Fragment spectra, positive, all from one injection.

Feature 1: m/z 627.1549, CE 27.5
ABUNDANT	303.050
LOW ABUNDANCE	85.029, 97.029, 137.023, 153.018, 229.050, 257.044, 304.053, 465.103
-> [M+H]+, C27H30O17, O=c1c(OC2OC(CO)C(O)C(O)C2OC2OC(CO)C(O)C(O)C2O)c(-c2ccc(O)c(O)c2)oc2cc(O)cc(O)c12, Quercetin 3-O-sophoroside [level 2] Could also be Quercetin 3-gentiobioside (O=c1c(OC2OC(COC3OC(CO)C(O)C(O)C3O)C(O)C(O)C2O)c(-c2ccc(O)c(O)c2)oc2cc(O)cc(O)c12). Belongs to Phenylpropanoids and polyketides > Flavonoids.
Peaks: 303.050 C15H11O7+ | 257.044 C14H9O5+ | 229.050 C13H9O4+ | 153.018 C7H5O4+ | 137.023 C7H5O3+ | 97.029 C5H5O2+ | 85.029 C4H5O2+

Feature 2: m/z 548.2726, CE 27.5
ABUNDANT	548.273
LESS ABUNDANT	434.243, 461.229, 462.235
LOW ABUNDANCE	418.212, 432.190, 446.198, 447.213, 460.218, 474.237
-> Unknown.

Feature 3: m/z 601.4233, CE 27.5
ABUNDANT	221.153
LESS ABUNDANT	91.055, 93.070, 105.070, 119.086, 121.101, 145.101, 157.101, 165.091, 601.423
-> The ion is C40H57O4+. Class: Prenol lipids. (p = 1.00).
Peaks: 601.423 C40H57O4+ (precursor) | 221.153 C14H21O2+ | 165.091 C10H13O2+ | 157.101 C12H13+ | 145.101 C11H13+ | 121.101 C9H13+ | 119.086 C9H11+ | 105.070 C8H9+ | 93.070 C7H9+ | 91.055 C7H7+

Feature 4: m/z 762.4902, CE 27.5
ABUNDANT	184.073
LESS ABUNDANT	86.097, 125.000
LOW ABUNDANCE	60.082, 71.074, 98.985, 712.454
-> Unknown.

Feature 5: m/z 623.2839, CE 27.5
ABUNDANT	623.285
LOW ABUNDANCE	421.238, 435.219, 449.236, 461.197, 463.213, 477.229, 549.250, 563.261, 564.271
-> Not annotated.

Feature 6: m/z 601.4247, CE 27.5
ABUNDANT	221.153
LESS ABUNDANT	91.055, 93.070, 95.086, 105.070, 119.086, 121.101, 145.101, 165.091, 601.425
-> The ion is C40H57O4+. Class: Prenol lipids. (p = 1.00).
Peaks: 601.425 C40H57O4+ (precursor) | 221.153 C14H21O2+ | 165.091 C10H13O2+ | 145.101 C11H13+ | 121.101 C9H13+ | 119.086 C9H11+ | 105.070 C8H9+ | 95.086 C7H11+ | 93.070 C7H9+ | 91.055 C7H7+

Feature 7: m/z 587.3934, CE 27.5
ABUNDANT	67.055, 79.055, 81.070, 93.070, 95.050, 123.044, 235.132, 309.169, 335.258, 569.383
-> The ion is C35H55O7+. (p = 0.97).
Peaks: 569.383 C35H53O6+ (H2O lost) | 335.258 C21H35O3+ | 309.169 C17H25O5+ | 235.132 C14H19O3+ | 123.044 C7H7O2+ | 95.050 C6H7O+ | 93.070 C7H9+ | 81.070 C6H9+ | 79.055 C6H7+ | 67.055 C5H7+

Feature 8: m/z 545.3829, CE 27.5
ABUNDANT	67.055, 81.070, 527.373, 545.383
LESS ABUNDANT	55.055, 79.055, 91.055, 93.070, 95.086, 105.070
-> The ion is C33H53O6+. (p = 0.94).
Peaks: 545.383 C33H53O6+ (precursor) | 527.373 C33H51O5+ (H2O lost) | 105.070 C8H9+ | 95.086 C7H11+ | 93.070 C7H9+ | 91.055 C7H7+ | 81.070 C6H9+ | 79.055 C6H7+ | 67.055 C5H7+ | 55.055 C4H7+

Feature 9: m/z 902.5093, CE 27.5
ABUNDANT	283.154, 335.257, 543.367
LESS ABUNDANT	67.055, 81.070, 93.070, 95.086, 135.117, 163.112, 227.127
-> Likely formula C45H72O17 ([M+NH4]+, ion C45H76NO17+). (p = 0.93).
Peaks: 543.367 C33H51O6+ | 335.257 C21H35O3+ | 283.154 C15H23O5+ | 227.127 C12H19O4+ | 163.112 C11H15O+ | 135.117 C10H15+ | 95.086 C7H11+ | 93.070 C7H9+ | 81.070 C6H9+ | 67.055 C5H7+

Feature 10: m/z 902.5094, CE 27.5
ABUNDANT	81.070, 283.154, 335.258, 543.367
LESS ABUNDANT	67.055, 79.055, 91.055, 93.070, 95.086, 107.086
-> Likely formula C45H72O17 ([M+NH4]+, ion C45H76NO17+). (p = 0.94).
Peaks: 543.367 C33H51O6+ | 335.258 C21H35O3+ | 283.154 C15H23O5+ | 107.086 C8H11+ | 95.086 C7H11+ | 93.070 C7H9+ | 91.055 C7H7+ | 81.070 C6H9+ | 79.055 C6H7+ | 67.055 C5H7+

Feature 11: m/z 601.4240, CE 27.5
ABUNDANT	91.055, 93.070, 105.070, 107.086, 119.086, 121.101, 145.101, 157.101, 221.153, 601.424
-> The ion is C40H57O4+. (p = 0.99).
Peaks: 601.424 C40H57O4+ (precursor) | 221.153 C14H21O2+ | 157.101 C12H13+ | 145.101 C11H13+ | 121.101 C9H13+ | 119.086 C9H11+ | 107.086 C8H11+ | 105.070 C8H9+ | 93.070 C7H9+ | 91.055 C7H7+

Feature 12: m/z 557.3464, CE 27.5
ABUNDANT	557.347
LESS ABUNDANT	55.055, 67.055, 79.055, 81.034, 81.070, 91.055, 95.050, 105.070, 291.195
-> The ion is C33H49O7+. (p = 0.93).
Peaks: 557.347 C33H49O7+ (precursor) | 291.195 C18H27O3+ | 105.070 C8H9+ | 95.050 C6H7O+ | 91.055 C7H7+ | 81.070 C6H9+ | 81.034 C5H5O+ | 79.055 C6H7+ | 67.055 C5H7+ | 55.055 C4H7+

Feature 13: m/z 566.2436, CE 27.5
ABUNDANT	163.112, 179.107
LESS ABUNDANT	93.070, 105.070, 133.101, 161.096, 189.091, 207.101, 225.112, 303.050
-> Likely formula C24H36O14 ([M+NH4]+, ion C24H40NO14+). (p = 0.95).
Peaks: 303.050 C15H11O7+ | 225.112 C12H17O4+ | 207.101 C12H15O3+ | 189.091 C12H13O2+ | 179.107 C11H15O2+ | 163.112 C11H15O+ | 161.096 C11H13O+ | 133.101 C10H13+ | 105.070 C8H9+ | 93.070 C7H9+

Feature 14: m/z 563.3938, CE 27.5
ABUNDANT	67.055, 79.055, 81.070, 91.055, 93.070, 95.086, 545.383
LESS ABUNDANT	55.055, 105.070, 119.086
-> The ion is C33H55O7+. (p = 0.96).
Peaks: 545.383 C33H53O6+ (H2O lost) | 119.086 C9H11+ | 105.070 C8H9+ | 95.086 C7H11+ | 93.070 C7H9+ | 91.055 C7H7+ | 81.070 C6H9+ | 79.055 C6H7+ | 67.055 C5H7+ | 55.055 C4H7+

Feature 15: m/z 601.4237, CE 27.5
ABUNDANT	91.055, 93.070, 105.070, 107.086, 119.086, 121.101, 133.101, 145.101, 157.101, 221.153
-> The ion is C40H57O4+. (p = 0.99).
Peaks: 221.153 C14H21O2+ | 157.101 C12H13+ | 145.101 C11H13+ | 133.101 C10H13+ | 121.101 C9H13+ | 119.086 C9H11+ | 107.086 C8H11+ | 105.070 C8H9+ | 93.070 C7H9+ | 91.055 C7H7+

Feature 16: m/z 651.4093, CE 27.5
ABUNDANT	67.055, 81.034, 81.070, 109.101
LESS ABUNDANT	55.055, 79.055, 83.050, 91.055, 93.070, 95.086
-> The ion is C36H59O10+. (p = 0.99).
Peaks: 109.101 C8H13+ | 95.086 C7H11+ | 93.070 C7H9+ | 91.055 C7H7+ | 83.050 C5H7O+ | 81.070 C6H9+ | 81.034 C5H5O+ | 79.055 C6H7+ | 67.055 C5H7+ | 55.055 C4H7+

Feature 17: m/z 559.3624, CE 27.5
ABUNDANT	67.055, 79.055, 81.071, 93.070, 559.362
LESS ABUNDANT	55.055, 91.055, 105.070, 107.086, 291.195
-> The ion is C33H51O7+. (p = 0.95).
Peaks: 559.362 C33H51O7+ (precursor) | 291.195 C18H27O3+ | 107.086 C8H11+ | 105.070 C8H9+ | 93.070 C7H9+ | 91.055 C7H7+ | 81.071 C6H9+ | 79.055 C6H7+ | 67.055 C5H7+ | 55.055 C4H7+

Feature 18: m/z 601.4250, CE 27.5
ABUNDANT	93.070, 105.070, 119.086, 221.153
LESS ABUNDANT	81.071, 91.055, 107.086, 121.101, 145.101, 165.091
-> The ion is C40H57O4+. (p = 0.99).
Peaks: 221.153 C14H21O2+ | 165.091 C10H13O2+ | 145.101 C11H13+ | 121.101 C9H13+ | 119.086 C9H11+ | 107.086 C8H11+ | 105.070 C8H9+ | 93.070 C7H9+ | 91.055 C7H7+ | 81.071 C6H9+

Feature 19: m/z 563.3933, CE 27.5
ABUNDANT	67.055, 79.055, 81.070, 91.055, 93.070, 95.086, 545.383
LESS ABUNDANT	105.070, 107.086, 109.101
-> The ion is C33H55O7+. (p = 0.96).
Peaks: 545.383 C33H53O6+ (H2O lost) | 109.101 C8H13+ | 107.086 C8H11+ | 105.070 C8H9+ | 95.086 C7H11+ | 93.070 C7H9+ | 91.055 C7H7+ | 81.070 C6H9+ | 79.055 C6H7+ | 67.055 C5H7+

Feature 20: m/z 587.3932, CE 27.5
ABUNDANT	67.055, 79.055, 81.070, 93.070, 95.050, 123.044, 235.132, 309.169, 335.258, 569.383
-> The ion is C35H55O7+. (p = 0.97).
Peaks: 569.383 C35H53O6+ (H2O lost) | 335.258 C21H35O3+ | 309.169 C17H25O5+ | 235.132 C14H19O3+ | 123.044 C7H7O2+ | 95.050 C6H7O+ | 93.070 C7H9+ | 81.070 C6H9+ | 79.055 C6H7+ | 67.055 C5H7+

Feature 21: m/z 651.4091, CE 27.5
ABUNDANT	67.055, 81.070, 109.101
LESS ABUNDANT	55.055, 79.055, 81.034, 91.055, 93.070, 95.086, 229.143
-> The ion is C36H59O10+. (p = 0.99).
Peaks: 229.143 C12H21O4+ | 109.101 C8H13+ | 95.086 C7H11+ | 93.070 C7H9+ | 91.055 C7H7+ | 81.070 C6H9+ | 81.034 C5H5O+ | 79.055 C6H7+ | 67.055 C5H7+ | 55.055 C4H7+

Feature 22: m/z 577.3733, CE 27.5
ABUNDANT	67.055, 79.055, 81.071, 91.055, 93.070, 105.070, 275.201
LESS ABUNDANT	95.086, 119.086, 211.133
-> The ion is C33H53O8+. (p = 0.96).
Peaks: 275.201 C18H27O2+ | 211.133 C12H19O3+ | 119.086 C9H11+ | 105.070 C8H9+ | 95.086 C7H11+ | 93.070 C7H9+ | 91.055 C7H7+ | 81.071 C6H9+ | 79.055 C6H7+ | 67.055 C5H7+

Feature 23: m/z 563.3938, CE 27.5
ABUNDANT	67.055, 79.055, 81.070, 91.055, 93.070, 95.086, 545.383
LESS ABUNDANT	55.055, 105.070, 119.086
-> The ion is C33H55O7+. (p = 0.96).
Peaks: 545.383 C33H53O6+ (H2O lost) | 119.086 C9H11+ | 105.070 C8H9+ | 95.086 C7H11+ | 93.070 C7H9+ | 91.055 C7H7+ | 81.070 C6H9+ | 79.055 C6H7+ | 67.055 C5H7+ | 55.055 C4H7+

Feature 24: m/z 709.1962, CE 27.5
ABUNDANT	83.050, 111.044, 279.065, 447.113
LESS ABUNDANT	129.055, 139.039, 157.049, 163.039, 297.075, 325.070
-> Likely formula C32H36O18 ([M+H]+, ion C32H37O18+). (p = 0.96).
Structure candidates for C32H36O18 [M+H]+, most likely first: O=C(OC1CC(O)(C(=O)O)CC(O)C1O)C1C(C(=O)OC2CC(O)(C(=O)O)CC(O)C2O)C(c2ccc(O)c(O)c2)C1c1ccc(O)c(O)c1 0.20 | something else 0.80
Peaks: 447.113 C18H23O13+ | 325.070 C18H13O6+ | 297.075 C17H13O5+ | 279.065 C17H11O4+ | 163.039 C9H7O3+ | 157.049 C7H9O4+ | 139.039 C7H7O3+ | 129.055 C6H9O3+ | 111.044 C6H7O2+ | 83.050 C5H7O+

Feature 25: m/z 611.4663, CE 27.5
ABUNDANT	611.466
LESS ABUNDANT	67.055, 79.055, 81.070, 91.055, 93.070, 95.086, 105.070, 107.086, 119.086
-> The ion is C39H63O5+. (p = 0.99).
Peaks: 611.466 C39H63O5+ (precursor) | 119.086 C9H11+ | 107.086 C8H11+ | 105.070 C8H9+ | 95.086 C7H11+ | 93.070 C7H9+ | 91.055 C7H7+ | 81.070 C6H9+ | 79.055 C6H7+ | 67.055 C5H7+

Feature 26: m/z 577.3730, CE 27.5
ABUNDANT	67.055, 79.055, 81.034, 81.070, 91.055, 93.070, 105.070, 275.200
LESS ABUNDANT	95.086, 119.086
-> The ion is C33H53O8+. (p = 0.96).
Peaks: 275.200 C18H27O2+ | 119.086 C9H11+ | 105.070 C8H9+ | 95.086 C7H11+ | 93.070 C7H9+ | 91.055 C7H7+ | 81.070 C6H9+ | 81.034 C5H5O+ | 79.055 C6H7+ | 67.055 C5H7+

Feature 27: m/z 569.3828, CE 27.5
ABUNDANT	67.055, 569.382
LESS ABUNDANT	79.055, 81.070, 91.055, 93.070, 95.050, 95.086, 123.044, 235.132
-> The ion is C35H53O6+. (p = 0.93).
Peaks: 569.382 C35H53O6+ (precursor) | 235.132 C14H19O3+ | 123.044 C7H7O2+ | 95.086 C7H11+ | 95.050 C6H7O+ | 93.070 C7H9+ | 91.055 C7H7+ | 81.070 C6H9+ | 79.055 C6H7+ | 67.055 C5H7+

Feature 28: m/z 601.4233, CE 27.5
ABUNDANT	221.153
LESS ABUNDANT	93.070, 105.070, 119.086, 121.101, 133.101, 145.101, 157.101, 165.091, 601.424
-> The ion is C40H57O4+. Class: Prenol lipids. (p = 0.98).
Peaks: 601.424 C40H57O4+ (precursor) | 221.153 C14H21O2+ | 165.091 C10H13O2+ | 157.101 C12H13+ | 145.101 C11H13+ | 133.101 C10H13+ | 121.101 C9H13+ | 119.086 C9H11+ | 105.070 C8H9+ | 93.070 C7H9+

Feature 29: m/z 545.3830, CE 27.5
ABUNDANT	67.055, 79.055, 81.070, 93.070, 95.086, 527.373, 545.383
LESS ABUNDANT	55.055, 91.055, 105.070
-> The ion is C33H53O6+. (p = 0.94).
Peaks: 545.383 C33H53O6+ (precursor) | 527.373 C33H51O5+ (H2O lost) | 105.070 C8H9+ | 95.086 C7H11+ | 93.070 C7H9+ | 91.055 C7H7+ | 81.070 C6H9+ | 79.055 C6H7+ | 67.055 C5H7+ | 55.055 C4H7+

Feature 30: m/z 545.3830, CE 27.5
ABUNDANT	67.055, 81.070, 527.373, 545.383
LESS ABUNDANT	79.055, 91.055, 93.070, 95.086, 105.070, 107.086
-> The ion is C33H53O6+. (p = 0.94).
Peaks: 545.383 C33H53O6+ (precursor) | 527.373 C33H51O5+ (H2O lost) | 107.086 C8H11+ | 105.070 C8H9+ | 95.086 C7H11+ | 93.070 C7H9+ | 91.055 C7H7+ | 81.070 C6H9+ | 79.055 C6H7+ | 67.055 C5H7+

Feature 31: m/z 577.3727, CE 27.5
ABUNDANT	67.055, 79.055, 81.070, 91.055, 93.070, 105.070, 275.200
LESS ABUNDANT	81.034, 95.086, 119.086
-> The ion is C33H53O8+. (p = 0.96).
Peaks: 275.200 C18H27O2+ | 119.086 C9H11+ | 105.070 C8H9+ | 95.086 C7H11+ | 93.070 C7H9+ | 91.055 C7H7+ | 81.070 C6H9+ | 81.034 C5H5O+ | 79.055 C6H7+ | 67.055 C5H7+

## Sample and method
Source given for the study: Kadsura longipedunculata
Instrument: Q Exactive
Title: Reference metabolome of Kadsura longipedunculata, several tissues, redundant spectra removed
